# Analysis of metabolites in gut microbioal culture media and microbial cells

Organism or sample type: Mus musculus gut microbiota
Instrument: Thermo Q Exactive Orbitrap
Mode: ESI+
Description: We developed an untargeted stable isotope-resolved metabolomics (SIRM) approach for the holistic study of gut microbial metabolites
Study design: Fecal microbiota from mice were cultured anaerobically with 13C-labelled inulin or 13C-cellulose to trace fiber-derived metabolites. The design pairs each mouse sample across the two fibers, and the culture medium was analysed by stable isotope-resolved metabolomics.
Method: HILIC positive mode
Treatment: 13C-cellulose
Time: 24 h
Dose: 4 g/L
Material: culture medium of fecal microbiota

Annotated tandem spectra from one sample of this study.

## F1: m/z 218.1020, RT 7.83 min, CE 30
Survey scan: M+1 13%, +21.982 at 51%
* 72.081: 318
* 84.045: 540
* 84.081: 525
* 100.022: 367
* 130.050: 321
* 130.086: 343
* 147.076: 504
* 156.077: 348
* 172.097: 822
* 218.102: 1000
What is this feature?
Ion formula C9H16NO5+; adduct and structure open.
Annotated peaks: m/z 72.081 C4H10N+; m/z 84.045 C4H6NO+; m/z 84.081 C5H10N+; m/z 130.050 C5H8NO3+ (loss of C4H8O2); m/z 130.086 C6H12NO2+ (loss of C3H4O3); m/z 172.097 C8H14NO3+ (loss of CH2O2); m/z 218.102 precursor

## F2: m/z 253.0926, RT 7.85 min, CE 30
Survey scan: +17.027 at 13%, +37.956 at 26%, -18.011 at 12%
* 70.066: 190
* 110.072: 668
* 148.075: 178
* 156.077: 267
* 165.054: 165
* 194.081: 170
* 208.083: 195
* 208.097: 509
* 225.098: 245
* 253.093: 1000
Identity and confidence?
Ion formula C10H13N4O4+; adduct and structure open.
Annotated peaks: m/z 70.066 C4H8N+; m/z 110.072 C5H8N3+; m/z 148.075 C9H10NO+; m/z 156.077 C6H10N3O2+ (loss of C4H3NO2); m/z 208.097 C9H12N4O2+•; m/z 225.098 C9H13N4O3+ (loss of CO); m/z 253.093 precursor

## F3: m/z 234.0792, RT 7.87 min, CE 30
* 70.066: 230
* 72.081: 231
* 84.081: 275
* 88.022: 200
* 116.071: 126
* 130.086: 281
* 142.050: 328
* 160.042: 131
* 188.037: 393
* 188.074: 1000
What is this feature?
Ion C9H16NO4S+, likely [M+H]+ of C9H15NO4S; structure open. Likely class: Carboxylic acids and derivatives.
Annotated peaks: m/z 70.066 C4H8N+; m/z 72.081 C4H10N+; m/z 84.081 C5H10N+; m/z 88.022 C3H6NS+; m/z 116.071 C5H10NO2+; m/z 130.086 C6H12NO2+; m/z 142.050 C6H8NO3+ (loss of C3H8OS); m/z 160.042 C6H10NO2S+ (loss of C3H6O2); m/z 188.037 C7H10NO3S+ (loss of C2H6O); m/z 188.074 C8H14NO2S+ (loss of CH2O2)
